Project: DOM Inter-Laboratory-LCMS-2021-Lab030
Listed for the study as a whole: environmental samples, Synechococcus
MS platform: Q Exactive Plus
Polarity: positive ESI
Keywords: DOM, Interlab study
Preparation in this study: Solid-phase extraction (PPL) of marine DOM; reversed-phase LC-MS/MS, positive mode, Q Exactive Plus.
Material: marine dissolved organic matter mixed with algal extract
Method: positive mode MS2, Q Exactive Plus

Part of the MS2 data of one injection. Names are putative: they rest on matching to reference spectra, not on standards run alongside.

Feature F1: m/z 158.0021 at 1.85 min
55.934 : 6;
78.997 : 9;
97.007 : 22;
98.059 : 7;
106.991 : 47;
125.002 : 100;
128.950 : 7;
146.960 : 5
No confident match or formula.

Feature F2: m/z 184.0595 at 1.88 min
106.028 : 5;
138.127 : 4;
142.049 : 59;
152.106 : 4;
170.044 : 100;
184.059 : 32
C8H10NO4+; most likely C8H9NO4 as [M+H]+. No structure assigned. Likely class: Pyridines and derivatives. Confidence 0.98.
Assigned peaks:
  106.028 C6H4NO+
  142.049 C6H8NO3+
  170.044 C7H8NO4+
  184.059 precursor
Possible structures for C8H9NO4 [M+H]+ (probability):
  methyl 5-(dihydroxymethyl)pyridine-2-carboxylate, COC(=O)c1ccc(C(O)O)cn1, p=16%
  none of these, p=84%

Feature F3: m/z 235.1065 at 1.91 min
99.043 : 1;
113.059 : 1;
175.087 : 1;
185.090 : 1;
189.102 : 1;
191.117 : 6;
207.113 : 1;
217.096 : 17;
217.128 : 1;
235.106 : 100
Composition C12H15N2O3+; not identified further. Confidence 1.00.
Assigned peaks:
  99.043 C5H7O2+
  113.059 C6H9O2+
  191.117 C11H15N2O+
  217.096 C12H13N2O2+
  235.106 precursor

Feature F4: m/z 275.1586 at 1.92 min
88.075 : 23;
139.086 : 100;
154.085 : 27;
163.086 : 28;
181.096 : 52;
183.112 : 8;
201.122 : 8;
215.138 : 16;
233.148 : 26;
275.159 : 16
Composition C12H23N2O5+; not identified further. Confidence 0.95.
Assigned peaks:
  88.075 C4H10NO+
  139.086 C7H11N2O+
  154.085 C8H12NO2+
  163.086 C9H11N2O+
  181.096 C9H13N2O2+
  183.112 C9H15N2O2+
  201.122 C9H17N2O3+
  215.138 C10H19N2O3+
  233.148 C10H21N2O4+
  275.159 precursor

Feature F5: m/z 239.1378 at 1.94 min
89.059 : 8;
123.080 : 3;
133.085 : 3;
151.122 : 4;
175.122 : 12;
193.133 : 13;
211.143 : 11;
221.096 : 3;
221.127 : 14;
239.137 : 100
Composition C12H19N2O3+; not identified further. Confidence 0.99.
Assigned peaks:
  123.080 C8H11O+
  151.122 C9H15N2+
  175.122 C11H15N2+
  193.133 C11H17N2O+
  211.143 C11H19N2O2+
  221.127 C12H17N2O2+
  239.137 precursor

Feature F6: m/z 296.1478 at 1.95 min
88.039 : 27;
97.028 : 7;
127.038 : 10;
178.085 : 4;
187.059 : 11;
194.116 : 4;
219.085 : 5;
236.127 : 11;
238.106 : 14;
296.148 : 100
Composition C15H22NO5+; not identified further. Confidence 0.99.
Assigned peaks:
  88.039 C3H6NO2+
  97.028 C5H5O2+
  127.038 C6H7O3+
  178.085 C10H12NO2+
  187.059 C8H11O5+
  194.116 C11H16NO2+
  236.127 C13H18NO3+
  238.106 C12H16NO4+
  296.148 precursor

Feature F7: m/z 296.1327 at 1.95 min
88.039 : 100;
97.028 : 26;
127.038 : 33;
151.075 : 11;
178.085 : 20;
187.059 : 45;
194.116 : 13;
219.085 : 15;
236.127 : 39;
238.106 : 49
Composition C11H22NO8+; not identified further. Confidence 0.99.
Assigned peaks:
  97.028 C5H5O2+
  127.038 C6H7O3+
  151.075 C9H11O2+
  178.085 C10H12NO2+
  187.059 C8H11O5+
  219.085 C9H15O6+

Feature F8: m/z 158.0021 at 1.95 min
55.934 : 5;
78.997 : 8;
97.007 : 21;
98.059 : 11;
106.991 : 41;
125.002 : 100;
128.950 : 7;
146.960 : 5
Not annotated.

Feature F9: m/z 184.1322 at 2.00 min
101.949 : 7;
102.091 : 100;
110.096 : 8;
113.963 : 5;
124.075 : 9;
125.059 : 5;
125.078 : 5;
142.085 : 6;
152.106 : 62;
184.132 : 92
Composition C10H18NO2+; not identified further. Confidence 0.99.
Assigned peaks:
  102.091 C5H12NO+
  110.096 C7H12N+
  124.075 C7H10NO+
  125.059 C7H9O2+
  142.085 C7H12NO2+
  152.106 C9H14NO+
  184.132 precursor

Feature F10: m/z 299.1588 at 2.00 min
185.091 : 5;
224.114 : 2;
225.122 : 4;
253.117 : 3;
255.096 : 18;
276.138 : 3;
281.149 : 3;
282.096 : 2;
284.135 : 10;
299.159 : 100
C14H23N2O5+; most likely C14H22N2O5 as [M+H]+. No structure assigned. Confidence 0.96.
Assigned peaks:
  185.091 C8H13N2O3+
  224.114 C11H16N2O3+•
  225.122 C11H17N2O3+
  253.117 C12H17N2O4+
  255.096 C11H15N2O5+
  284.135 C13H20N2O5+•
  299.159 precursor

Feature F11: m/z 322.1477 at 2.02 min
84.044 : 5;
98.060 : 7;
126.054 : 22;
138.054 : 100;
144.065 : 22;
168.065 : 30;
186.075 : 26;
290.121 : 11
C13H24NO8+; most likely C13H23NO8 as [M+H]+. No structure assigned. Likely class: Organooxygen compounds. Confidence 0.99.
Assigned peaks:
  84.044 C4H6NO+
  98.060 C5H8NO+
  126.054 C6H8NO2+
  138.054 C7H8NO2+
  144.065 C6H10NO3+
  168.065 C8H10NO3+
  186.075 C8H12NO4+
  290.121 C12H20NO7+
Possible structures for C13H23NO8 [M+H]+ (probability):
  COC(=O)C(C)OC1C(O)C(CO)OC(OC)C1NC(C)=O, p=30%
  CC(=O)NC1C(OCCCCC(=O)O)OC(CO)C(O)C1O, p=3%
  none of these, p=67%

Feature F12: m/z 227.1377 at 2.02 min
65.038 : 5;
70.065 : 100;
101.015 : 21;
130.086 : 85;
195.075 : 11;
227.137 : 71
C11H19N2O3+; most likely C11H18N2O3 as [M+H]+. No structure assigned. Likely class: Carboxylic acids and derivatives. Confidence 0.96.
Assigned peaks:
  65.038 C5H5+
  70.065 C4H8N+
  130.086 C6H12NO2+
  227.137 precursor

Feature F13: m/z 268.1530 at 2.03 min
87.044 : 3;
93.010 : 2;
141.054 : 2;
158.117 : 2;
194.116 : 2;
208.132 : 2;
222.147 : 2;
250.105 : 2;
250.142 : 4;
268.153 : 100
Tentative composition C14H22NO4+. Confidence 0.89.
Assigned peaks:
  87.044 C4H7O2+
  141.054 C7H9O3+
  158.117 C8H16NO2+
  194.116 C11H16NO2+
  208.132 C12H18NO2+
  222.147 C13H20NO2+
  250.142 C14H20NO3+
  268.153 precursor

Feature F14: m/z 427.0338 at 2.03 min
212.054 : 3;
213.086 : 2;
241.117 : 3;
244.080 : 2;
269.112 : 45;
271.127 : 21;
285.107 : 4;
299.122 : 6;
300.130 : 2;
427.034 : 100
Unknown.

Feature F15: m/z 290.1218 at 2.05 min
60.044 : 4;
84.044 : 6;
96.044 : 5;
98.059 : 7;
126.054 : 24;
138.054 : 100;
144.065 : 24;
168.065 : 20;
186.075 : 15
Composition C12H20NO7+; not identified further. Likely class: Organooxygen compounds. Confidence 1.00.
Assigned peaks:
  60.044 C2H6NO+
  84.044 C4H6NO+
  96.044 C5H6NO+
  98.059 C5H8NO+
  126.054 C6H8NO2+
  138.054 C7H8NO2+
  144.065 C6H10NO3+
  168.065 C8H10NO3+
  186.075 C8H12NO4+

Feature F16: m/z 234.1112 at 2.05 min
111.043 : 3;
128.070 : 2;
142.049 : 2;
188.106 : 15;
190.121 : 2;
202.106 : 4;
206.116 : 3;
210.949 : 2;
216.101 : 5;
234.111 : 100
Composition C13H16NO3+; not identified further. Confidence 0.99.
Assigned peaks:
  111.043 C6H7O2+
  128.070 C6H10NO2+
  142.049 C6H8NO3+
  188.106 C12H14NO+
  190.121 C12H16NO+
  206.116 C12H16NO2+
  216.101 C13H14NO2+
  234.111 precursor

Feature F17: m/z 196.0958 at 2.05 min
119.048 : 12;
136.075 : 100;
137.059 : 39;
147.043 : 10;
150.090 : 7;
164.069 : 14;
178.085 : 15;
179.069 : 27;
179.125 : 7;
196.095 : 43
C10H13NO3, [M+H]+: Tyrosine methyl ester or an isomer (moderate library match). O(C)C(=O)C(N)Cc1ccc(O)cc1. (Organic acids and derivatives / Carboxylic acids and derivatives).
Assigned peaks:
  119.048 C8H7O+
  136.075 C8H10NO+
  137.059 C8H9O2+
  147.043 C9H7O2+
  179.069 C10H11O3+
  196.095 precursor

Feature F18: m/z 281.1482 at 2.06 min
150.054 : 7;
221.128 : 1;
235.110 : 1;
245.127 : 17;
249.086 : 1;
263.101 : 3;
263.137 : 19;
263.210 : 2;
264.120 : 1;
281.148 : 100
Composition C14H21N2O4+; not identified further. Confidence 0.99.
Assigned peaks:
  150.054 C8H8NO2+
  221.128 C12H17N2O2+
  245.127 C14H17N2O2+
  263.137 C14H19N2O3+
  281.148 precursor

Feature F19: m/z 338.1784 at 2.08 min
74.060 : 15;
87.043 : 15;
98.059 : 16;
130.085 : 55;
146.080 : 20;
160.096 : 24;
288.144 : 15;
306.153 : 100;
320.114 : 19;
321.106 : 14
C14H28NO8+; most likely C14H27NO8 as [M+H]+. No structure assigned. Likely class: Organooxygen compounds. Confidence 0.92.
Assigned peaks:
  74.060 C3H8NO+
  87.043 C4H7O2+
  98.059 C5H8NO+
  130.085 C6H12NO2+
  146.080 C6H12NO3+
  160.096 C7H14NO3+
  306.153 C13H24NO7+

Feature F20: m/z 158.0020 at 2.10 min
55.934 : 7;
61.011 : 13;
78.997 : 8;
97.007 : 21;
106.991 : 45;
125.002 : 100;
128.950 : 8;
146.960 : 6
Unassigned.

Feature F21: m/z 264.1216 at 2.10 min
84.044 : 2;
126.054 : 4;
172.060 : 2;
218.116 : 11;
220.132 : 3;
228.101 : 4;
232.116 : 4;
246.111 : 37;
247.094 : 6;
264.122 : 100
Composition C14H18NO4+; not identified further. Confidence 1.00.
Assigned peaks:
  84.044 C4H6NO+
  126.054 C6H8NO2+
  172.060 C7H10NO4+
  218.116 C13H16NO2+
  220.132 C13H18NO2+
  228.101 C14H14NO2+
  246.111 C14H16NO3+
  247.094 C14H15O4+
  264.122 precursor

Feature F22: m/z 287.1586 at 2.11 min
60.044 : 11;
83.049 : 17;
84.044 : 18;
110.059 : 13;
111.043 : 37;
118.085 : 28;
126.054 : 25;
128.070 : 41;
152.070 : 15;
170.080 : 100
Composition C13H23N2O5+; not identified further. Confidence 0.98.
Assigned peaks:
  60.044 C2H6NO+
  83.049 C5H7O+
  84.044 C4H6NO+
  110.059 C6H8NO+
  111.043 C6H7O2+
  118.085 C5H12NO2+
  126.054 C6H8NO2+
  128.070 C6H10NO2+
  152.070 C8H10NO2+
  170.080 C8H12NO3+

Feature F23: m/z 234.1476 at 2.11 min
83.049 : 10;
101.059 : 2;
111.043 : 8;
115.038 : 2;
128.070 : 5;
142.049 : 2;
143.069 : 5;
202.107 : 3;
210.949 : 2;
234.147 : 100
Composition C14H20NO2+; not identified further. Confidence 0.99.
Assigned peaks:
  83.049 C5H7O+
  101.059 C5H9O2+
  111.043 C6H7O2+
  128.070 C6H10NO2+
  234.147 precursor

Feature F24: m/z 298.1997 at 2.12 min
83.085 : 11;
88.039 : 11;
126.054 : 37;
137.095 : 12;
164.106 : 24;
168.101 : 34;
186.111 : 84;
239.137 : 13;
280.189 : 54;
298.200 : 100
Composition C16H28NO4+; not identified further. Confidence 1.00.
Assigned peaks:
  83.085 C6H11+
  88.039 C3H6NO2+
  126.054 C6H8NO2+
  137.095 C9H13O+
  164.106 C10H14NO+
  168.101 C9H14NO2+
  186.111 C9H16NO3+
  280.189 C16H26NO3+
  298.200 precursor

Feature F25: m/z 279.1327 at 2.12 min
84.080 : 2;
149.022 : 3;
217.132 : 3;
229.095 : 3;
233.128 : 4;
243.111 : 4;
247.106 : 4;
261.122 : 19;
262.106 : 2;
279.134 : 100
Composition C14H19N2O4+; not identified further. Confidence 0.91.
Assigned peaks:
  84.080 C5H10N+
  149.022 C8H5O3+
  217.132 C13H17N2O+
  229.095 C13H13N2O2+
  243.111 C14H15N2O2+
  247.106 C13H15N2O3+
  261.122 C14H17N2O3+
  262.106 C14H16NO4+
  279.134 precursor

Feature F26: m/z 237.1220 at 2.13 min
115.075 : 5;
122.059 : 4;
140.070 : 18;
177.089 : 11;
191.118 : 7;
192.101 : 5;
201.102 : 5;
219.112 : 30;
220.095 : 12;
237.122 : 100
Composition C12H17N2O3+; not identified further. Confidence 0.99.
Assigned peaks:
  115.075 C6H11O2+
  122.059 C7H8NO+
  140.070 C7H10NO2+
  177.089 C11H13O2+
  191.118 C11H15N2O+
  192.101 C11H14NO2+
  201.102 C12H13N2O+
  219.112 C12H15N2O2+
  220.095 C12H14NO3+
  237.122 precursor

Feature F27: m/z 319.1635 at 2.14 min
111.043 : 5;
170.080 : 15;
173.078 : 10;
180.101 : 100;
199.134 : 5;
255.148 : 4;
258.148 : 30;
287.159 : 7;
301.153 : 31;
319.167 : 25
C17H23N2O4+; most likely C17H22N2O4 as [M+H]+. No structure assigned. Likely class: Pyrroles. Confidence 0.87.
Assigned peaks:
  111.043 C6H7O2+
  170.080 C8H12NO3+
  180.101 C10H14NO2+
  255.148 C16H19N2O+
  258.148 C16H20NO2+
  301.153 C17H21N2O3+
  319.167 precursor
Possible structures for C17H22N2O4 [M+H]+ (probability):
  Cc1c(C(=O)O)[nH]c(C(C)(C)c2[nH]c(C(=O)O)c(C)c2C)c1C, p=15%
  none of these, p=85%

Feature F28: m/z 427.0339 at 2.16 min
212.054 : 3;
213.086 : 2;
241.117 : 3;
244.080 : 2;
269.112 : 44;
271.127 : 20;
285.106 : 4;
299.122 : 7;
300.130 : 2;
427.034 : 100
Unknown.

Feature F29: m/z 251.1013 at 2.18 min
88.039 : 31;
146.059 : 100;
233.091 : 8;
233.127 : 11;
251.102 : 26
C12H15N2O4+; most likely C12H14N2O4 as [M+H]+. No structure assigned. Confidence 0.78.
Assigned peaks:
  88.039 C3H6NO2+
  146.059 C9H8NO+
  233.091 C12H13N2O3+
  251.102 precursor
Possible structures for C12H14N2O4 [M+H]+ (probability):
  COC(=O)C(N)CC1(O)C(=O)Nc2ccccc21 (in silico), p=10%
  none of these, p=90%

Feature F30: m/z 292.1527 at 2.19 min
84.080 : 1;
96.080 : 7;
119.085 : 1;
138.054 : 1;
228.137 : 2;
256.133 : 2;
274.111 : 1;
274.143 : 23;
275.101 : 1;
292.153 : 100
C16H22NO4+; most likely C16H21NO4 as [M+H]+. No structure assigned. Confidence 0.92.
Assigned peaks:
  84.080 C5H10N+
  96.080 C6H10N+
  119.085 C9H11+
  138.054 C7H8NO2+
  228.137 C15H18NO+
  274.143 C16H20NO3+
  292.153 precursor
Possible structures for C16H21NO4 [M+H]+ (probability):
  O=C1CC2CC3C(=O)C4(O)N5CCCC13C4(C2)C(O)CC5, p=18%
  O=C1C=C2C(O)(CCCN3CCC4=CCC(O)CC423)CO1, p=12%
  none of these, p=70%

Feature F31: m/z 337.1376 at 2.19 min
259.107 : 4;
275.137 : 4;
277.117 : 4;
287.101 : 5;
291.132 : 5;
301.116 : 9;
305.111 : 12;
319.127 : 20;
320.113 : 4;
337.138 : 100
Composition C16H21N2O6+; not identified further. Confidence 0.99.
Assigned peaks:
  259.107 C14H15N2O3+
  275.137 C15H19N2O3+
  277.117 C14H17N2O4+
  287.101 C15H15N2O4+
  291.132 C15H19N2O4+
  301.116 C16H17N2O4+
  305.111 C15H17N2O5+
  319.127 C16H19N2O5+
  337.138 precursor

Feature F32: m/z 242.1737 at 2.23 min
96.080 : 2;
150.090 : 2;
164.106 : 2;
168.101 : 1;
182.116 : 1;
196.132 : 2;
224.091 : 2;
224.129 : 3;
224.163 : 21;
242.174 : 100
Composition C13H24NO3+; not identified further. Confidence 0.98.
Assigned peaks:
  96.080 C6H10N+
  164.106 C10H14NO+
  168.101 C9H14NO2+
  182.116 C10H16NO2+
  196.132 C11H18NO2+
  224.163 C13H22NO2+
  242.174 precursor

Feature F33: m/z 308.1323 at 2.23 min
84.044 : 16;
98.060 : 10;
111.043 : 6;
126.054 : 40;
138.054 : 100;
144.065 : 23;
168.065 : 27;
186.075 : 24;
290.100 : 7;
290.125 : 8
C12H22NO8+; most likely C12H21NO8 as [M+H]+. No structure assigned. Likely class: Organooxygen compounds. Confidence 0.96.
Assigned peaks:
  84.044 C4H6NO+
  98.060 C5H8NO+
  111.043 C6H7O2+
  126.054 C6H8NO2+
  138.054 C7H8NO2+
  144.065 C6H10NO3+
  168.065 C8H10NO3+
  186.075 C8H12NO4+
Possible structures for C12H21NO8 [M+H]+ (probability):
  COC1OC(CO)C(O)C(OC(C)C(=O)O)C1NC(C)=O, p=47%
  none of these, p=53%

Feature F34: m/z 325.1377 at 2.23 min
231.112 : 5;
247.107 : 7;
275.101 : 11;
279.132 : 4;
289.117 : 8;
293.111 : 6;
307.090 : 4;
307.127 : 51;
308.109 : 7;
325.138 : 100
C15H21N2O6+; most likely C15H20N2O6 as [M+H]+. No structure assigned. Confidence 0.74.
Assigned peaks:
  231.112 C13H15N2O2+
  247.107 C13H15N2O3+
  275.101 C14H15N2O4+
  279.132 C14H19N2O4+
  289.117 C15H17N2O4+
  293.111 C14H17N2O5+
  307.127 C15H19N2O5+
  325.138 precursor

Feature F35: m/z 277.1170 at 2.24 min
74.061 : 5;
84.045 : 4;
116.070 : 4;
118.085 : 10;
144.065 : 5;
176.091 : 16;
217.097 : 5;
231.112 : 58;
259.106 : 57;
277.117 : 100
Composition C14H17N2O4+; not identified further. Confidence 0.99.
Assigned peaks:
  74.061 C3H8NO+
  116.070 C5H10NO2+
  118.085 C5H12NO2+
  144.065 C6H10NO3+
  231.112 C13H15N2O2+
  259.106 C14H15N2O3+
  277.117 precursor

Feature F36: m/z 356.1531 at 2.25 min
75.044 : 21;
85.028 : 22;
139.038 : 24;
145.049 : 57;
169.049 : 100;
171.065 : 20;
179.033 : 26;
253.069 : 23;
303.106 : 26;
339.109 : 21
C13H26NO10+; most likely C13H22O10 as [M+NH4]+. No structure assigned. Confidence 0.96.
Assigned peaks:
  75.044 C3H7O2+
  85.028 C4H5O2+
  139.038 C7H7O3+
  145.049 C6H9O4+
  169.049 C8H9O4+
  171.065 C8H11O4+
  179.033 C9H7O4+
  253.069 C12H13O6+
  303.106 C13H19O8+

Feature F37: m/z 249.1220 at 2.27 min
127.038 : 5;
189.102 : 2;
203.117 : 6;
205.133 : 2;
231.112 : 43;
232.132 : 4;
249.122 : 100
Composition C13H17N2O3+; not identified further. Confidence 1.00.
Assigned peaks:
  127.038 C6H7O3+
  189.102 C11H13N2O+
  203.117 C12H15N2O+
  205.133 C12H17N2O+
  231.112 C13H15N2O2+
  249.122 precursor
Possible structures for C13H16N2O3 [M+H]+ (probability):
  CC1=C(N2CC2)C(=O)C(CCO)=C(N2CC2)C1=O, p=7%
  Cc1c(CO)c2c(n1C)C(=O)C=C(N(C)C)C2=O, p=7%
  none of these, p=86%

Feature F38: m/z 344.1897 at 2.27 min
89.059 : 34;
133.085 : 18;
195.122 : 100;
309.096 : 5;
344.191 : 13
C13H30NO9+; most likely C13H26O9 as [M+NH4]+. No structure assigned. Likely class: Organooxygen compounds. Confidence 0.92.
Assigned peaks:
  89.059 C4H9O2+
  133.085 C6H13O3+
  195.122 C8H19O5+
  344.191 precursor
Possible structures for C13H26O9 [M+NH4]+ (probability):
  OCCOCCOCCOCCOC1OCC(O)C(O)C1O (in silico), p=13%
  OCCOCCOCCOCCOC1OC(CO)C(O)C1O (in silico), p=4%
  none of these, p=83%
